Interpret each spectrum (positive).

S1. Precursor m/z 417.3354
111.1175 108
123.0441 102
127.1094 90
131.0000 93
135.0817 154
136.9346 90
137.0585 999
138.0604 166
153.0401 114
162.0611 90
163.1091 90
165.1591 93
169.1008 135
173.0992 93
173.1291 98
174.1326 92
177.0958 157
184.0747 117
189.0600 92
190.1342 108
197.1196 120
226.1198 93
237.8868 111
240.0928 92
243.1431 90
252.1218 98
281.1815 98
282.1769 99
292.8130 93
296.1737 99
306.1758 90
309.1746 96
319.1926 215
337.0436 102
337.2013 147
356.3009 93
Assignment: Composition C27H45O3+; not identified further. RT 10.1 min.
Peaks: 190.1342 C13H18O+•; 169.1008 C13H13+; 137.0585 C8H9O2+; 123.0441 C7H7O2+; 111.1175 C8H15+

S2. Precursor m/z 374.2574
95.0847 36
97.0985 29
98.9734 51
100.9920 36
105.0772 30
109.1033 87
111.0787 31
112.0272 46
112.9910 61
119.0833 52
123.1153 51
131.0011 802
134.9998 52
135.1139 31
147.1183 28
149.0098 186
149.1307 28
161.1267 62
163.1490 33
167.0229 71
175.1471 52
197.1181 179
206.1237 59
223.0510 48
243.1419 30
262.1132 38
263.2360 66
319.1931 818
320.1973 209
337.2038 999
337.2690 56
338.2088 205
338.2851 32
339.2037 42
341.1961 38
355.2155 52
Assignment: No annotation. RT 10.2 min.

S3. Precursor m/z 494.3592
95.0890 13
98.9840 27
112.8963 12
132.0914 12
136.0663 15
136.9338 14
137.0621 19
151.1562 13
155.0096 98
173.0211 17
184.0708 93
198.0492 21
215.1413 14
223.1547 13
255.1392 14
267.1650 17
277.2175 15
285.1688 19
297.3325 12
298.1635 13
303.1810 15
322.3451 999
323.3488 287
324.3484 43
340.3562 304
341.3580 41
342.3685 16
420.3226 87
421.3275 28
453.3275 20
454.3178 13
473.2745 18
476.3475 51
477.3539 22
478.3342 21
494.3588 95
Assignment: C25H52NO6P, [M+H]+: LPE O-20:1 or an isomer (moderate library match). The chain is known only by its carbons and double bonds. Class: ether lysophosphatidylethanolamine. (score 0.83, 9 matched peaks). RT 10.3 min.
Peaks: 494.3588 C25H53NO6P+ (precursor); 476.3475 C25H51NO5P+; 420.3226 C22H47NO4P+; 340.3562 C22H46NO+; 322.3451 C22H44N+; 155.0096 C3H8O5P+

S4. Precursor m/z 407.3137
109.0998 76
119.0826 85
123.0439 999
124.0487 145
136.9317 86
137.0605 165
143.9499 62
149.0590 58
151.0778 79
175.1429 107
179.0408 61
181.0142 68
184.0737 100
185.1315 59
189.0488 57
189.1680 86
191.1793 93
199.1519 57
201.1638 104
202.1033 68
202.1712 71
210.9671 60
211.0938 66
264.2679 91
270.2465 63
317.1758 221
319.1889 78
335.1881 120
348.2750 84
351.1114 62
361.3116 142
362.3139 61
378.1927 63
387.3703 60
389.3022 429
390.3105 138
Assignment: Composition C25H43O4+; not identified further. RT 10.5 min.
Peaks: 390.3105 C25H42O3+•; 389.3022 C25H41O3+; 361.3116 C24H41O2+; 201.1638 C15H21+; 191.1793 C14H23+; 185.1315 C14H17+; 149.0590 C9H9O2+; 123.0439 C7H7O2+

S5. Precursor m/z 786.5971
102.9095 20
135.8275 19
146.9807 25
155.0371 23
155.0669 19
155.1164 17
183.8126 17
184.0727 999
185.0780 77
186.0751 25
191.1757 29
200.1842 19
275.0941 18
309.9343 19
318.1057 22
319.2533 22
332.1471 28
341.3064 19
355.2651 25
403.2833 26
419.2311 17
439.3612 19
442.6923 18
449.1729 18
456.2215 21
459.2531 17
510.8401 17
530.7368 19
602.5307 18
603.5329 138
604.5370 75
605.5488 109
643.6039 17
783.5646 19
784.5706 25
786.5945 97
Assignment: Composition C44H85NO8P+; not identified further. Class: Glycerophospholipids. RT 10.5 min.
Peaks: 786.5945 C44H85NO8P+ (precursor); 605.5488 C39H73O4+; 603.5329 C39H71O4+

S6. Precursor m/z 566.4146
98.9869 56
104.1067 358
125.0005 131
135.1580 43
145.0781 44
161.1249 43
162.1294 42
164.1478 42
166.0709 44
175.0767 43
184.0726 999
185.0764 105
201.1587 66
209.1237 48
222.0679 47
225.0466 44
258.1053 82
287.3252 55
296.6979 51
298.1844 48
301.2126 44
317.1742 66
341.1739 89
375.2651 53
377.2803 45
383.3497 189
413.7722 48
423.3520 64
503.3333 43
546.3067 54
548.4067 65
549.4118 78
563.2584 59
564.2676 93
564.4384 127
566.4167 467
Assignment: Fragments are those of a lysophosphatidylcholine. Mass fits LPC 21:0, C29H60NO7P, as [M+H]+. RT 10.6 min.
Peaks: 566.4167 C29H61NO7P+ (precursor); 548.4067 C29H59NO6P+; 383.3497 C24H47O3+; 377.2803 C20H42O4P+; 375.2651 C20H40O4P+; 125.0005 C2H6O4P+; 104.1067 C5H14NO+

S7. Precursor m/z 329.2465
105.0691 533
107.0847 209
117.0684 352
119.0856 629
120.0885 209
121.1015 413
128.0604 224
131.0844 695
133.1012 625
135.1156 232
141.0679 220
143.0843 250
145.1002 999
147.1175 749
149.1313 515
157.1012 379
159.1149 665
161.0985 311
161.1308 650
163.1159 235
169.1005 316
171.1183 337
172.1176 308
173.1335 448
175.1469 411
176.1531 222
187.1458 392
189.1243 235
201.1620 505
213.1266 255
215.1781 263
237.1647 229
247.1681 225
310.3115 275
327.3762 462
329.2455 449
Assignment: Composition C22H33O2+; not identified further. RT 10.8 min.
Peaks: 329.2455 C22H33O2+ (precursor); 247.1681 C16H23O2+; 215.1781 C16H23+; 213.1266 C15H17O+; 201.1620 C15H21+; 175.1469 C13H19+; 169.1005 C13H13+; 157.1012 C12H13+; 149.1313 C11H17+; 145.1002 C11H13+; 143.0843 C11H11+; 135.1156 C10H15+; 133.1012 C10H13+; 131.0844 C10H11+; 121.1015 C9H13+; 119.0856 C9H11+; 107.0847 C8H11+; 105.0691 C8H9+

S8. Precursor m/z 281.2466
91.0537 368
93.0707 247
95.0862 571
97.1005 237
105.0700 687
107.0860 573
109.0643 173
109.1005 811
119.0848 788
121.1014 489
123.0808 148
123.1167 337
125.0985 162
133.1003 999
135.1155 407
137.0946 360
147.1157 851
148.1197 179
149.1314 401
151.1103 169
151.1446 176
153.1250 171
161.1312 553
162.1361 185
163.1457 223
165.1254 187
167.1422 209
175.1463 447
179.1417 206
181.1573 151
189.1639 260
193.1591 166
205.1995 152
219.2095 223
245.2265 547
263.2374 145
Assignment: Composition C18H33O2+; not identified further. Class: Fatty Acyls. RT 10.9 min.
Peaks: 263.2374 C18H31O+; 245.2265 C18H29+; 219.2095 C16H27+; 193.1591 C13H21O+; 181.1573 C12H21O+; 179.1417 C12H19O+; 167.1422 C11H19O+; 149.1314 C11H17+; 147.1157 C11H15+; 135.1155 C10H15+; 133.1003 C10H13+; 123.1167 C9H15+; 123.0808 C8H11O+; 121.1014 C9H13+; 119.0848 C9H11+; 109.1005 C8H13+; 109.0643 C7H9O+; 107.0860 C8H11+; 105.0700 C8H9+; 97.1005 C7H13+; 95.0862 C7H11+; 91.0537 C7H7+

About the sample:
Organism: Mus musculus
Mass spectrometer: maXis
Preparation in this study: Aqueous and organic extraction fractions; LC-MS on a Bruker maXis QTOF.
Extract: aqueous
Title: Mouse dataset
